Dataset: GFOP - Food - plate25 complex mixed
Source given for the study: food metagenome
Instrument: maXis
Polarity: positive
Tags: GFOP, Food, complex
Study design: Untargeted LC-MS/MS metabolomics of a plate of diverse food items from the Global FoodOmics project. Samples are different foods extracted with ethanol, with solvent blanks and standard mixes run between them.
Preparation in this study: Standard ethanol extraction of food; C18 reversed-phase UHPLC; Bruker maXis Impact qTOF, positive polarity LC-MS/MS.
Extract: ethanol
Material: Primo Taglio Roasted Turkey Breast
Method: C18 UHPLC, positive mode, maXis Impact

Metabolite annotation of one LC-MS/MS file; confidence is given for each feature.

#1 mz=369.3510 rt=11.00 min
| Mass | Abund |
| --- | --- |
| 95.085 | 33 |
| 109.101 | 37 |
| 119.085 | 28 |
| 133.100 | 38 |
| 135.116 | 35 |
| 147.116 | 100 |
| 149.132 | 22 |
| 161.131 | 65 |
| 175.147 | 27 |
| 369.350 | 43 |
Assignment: Fragments: 161.131 C12H17+, 147.116 C11H15+, 133.100 C10H13+, 109.101 C8H13+. Ion formula C27H45+; adduct and structure open. Likely class: Steroids and steroid derivatives. (p = 1.00)

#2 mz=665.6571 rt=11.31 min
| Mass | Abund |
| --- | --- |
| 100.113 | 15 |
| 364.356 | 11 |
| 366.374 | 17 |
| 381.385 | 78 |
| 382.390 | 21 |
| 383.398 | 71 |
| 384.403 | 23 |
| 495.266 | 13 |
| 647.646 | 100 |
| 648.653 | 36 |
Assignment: Fragment formulas: 647.646 C42H83N2O2+, 383.398 C24H51N2O+, 381.385 C24H49N2O+. Likely formula C42H84N2O3 ([M+H]+, ion C42H85N2O3+). Likely class: Fatty Acyls. (p = 0.99).
Structure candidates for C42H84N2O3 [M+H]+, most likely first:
- 0.19 CCCCCCCCCCCCCCCCCC(=O)NCCCCCCNC(=O)CCCCCCCCCCC(O)CCCCCC (in silico)
- 0.81 other

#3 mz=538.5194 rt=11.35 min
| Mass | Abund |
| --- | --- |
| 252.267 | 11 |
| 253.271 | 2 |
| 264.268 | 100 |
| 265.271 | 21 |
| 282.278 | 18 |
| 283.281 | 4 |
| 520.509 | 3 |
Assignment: Fragments: 282.278 C18H36NO+, 264.268 C18H34N+, 252.267 C17H34N+. Fragments are those of a ceramide. Mass fits Cer 18:1;O2/16:0, C34H67NO3, as [M+H]+.

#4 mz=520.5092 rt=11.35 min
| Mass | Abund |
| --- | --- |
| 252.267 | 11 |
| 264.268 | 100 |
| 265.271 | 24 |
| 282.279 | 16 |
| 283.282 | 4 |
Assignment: Main product ions: 282.279 C18H36NO+, 264.268 C18H34N+, 252.267 C17H34N+. [M+H-H2O]+ of Cer 18:1;O2/16:0, C34H67NO3 (rule-based lipid annotation). Double-bond positions are not determined.

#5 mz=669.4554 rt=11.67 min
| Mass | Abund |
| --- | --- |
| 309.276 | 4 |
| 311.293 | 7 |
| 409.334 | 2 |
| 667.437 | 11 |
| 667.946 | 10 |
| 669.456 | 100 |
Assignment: No annotation.

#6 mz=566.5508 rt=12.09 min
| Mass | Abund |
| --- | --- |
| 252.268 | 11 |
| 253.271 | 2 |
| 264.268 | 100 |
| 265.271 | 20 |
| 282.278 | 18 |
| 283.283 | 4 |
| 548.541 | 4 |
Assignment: Fragment formulas: 282.278 C18H36NO+, 264.268 C18H34N+. Lipid: Cer 18:1;O2/18:0 (C36H71NO3, [M+H]+).

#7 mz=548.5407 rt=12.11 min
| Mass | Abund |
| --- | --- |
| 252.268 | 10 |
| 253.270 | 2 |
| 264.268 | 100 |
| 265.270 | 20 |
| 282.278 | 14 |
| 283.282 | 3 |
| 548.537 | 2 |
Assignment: Fragment formulas: 282.278 C18H36NO+, 264.268 C18H34N+. Lipid: Cer 18:1;O2/18:0 (C36H71NO3, [M+H-H2O]+). Double-bond positions are not determined.

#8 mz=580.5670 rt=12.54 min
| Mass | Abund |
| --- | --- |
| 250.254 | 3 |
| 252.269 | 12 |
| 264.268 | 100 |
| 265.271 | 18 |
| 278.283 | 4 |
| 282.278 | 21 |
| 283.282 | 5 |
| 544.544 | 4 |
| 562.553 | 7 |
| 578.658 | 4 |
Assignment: Assigned ions: 562.553 C37H72NO2+, 282.278 C18H36NO+, 264.268 C18H34N+. Cer 18:1;O2/19:0, C37H73NO3, [M+H]+; ceramide by its class-specific fragments.

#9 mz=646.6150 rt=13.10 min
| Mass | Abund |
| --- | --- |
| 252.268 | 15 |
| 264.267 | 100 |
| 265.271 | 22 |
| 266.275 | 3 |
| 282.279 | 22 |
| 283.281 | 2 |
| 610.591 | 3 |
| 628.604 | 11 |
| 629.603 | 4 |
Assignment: Main product ions: 282.279 C18H36NO+, 264.267 C18H34N+, 252.268 C17H34N+. Fragments are those of a ceramide. Mass fits Cer 18:1;O2/24:2, C42H79NO3, as [M+H]+.

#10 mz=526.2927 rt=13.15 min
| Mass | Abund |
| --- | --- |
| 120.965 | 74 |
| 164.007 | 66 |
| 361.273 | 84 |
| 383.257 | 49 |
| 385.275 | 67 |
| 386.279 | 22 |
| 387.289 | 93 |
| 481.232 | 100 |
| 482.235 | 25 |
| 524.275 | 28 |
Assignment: Peaks explained: 481.232 C25H38O7P+, 387.289 C25H39O3+, 361.273 C23H37O3+. Lipid: LPE 22:6 (C27H44NO7P, [M+H]+).

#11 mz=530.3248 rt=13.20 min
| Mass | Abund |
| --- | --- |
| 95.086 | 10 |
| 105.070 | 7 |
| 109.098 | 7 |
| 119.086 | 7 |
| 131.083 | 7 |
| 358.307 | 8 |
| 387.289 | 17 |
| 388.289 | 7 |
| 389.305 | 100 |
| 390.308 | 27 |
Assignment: Peaks explained: 389.305 C25H41O3+, 387.289 C25H39O3+, 358.307 C24H40NO+, 119.086 C9H11+, 105.070 C8H9+. Fragments are those of a lysophosphatidylethanolamine. Mass fits LPE 22:4, C27H48NO7P, as [M+H]+. The chain is known only by its carbons and double bonds.
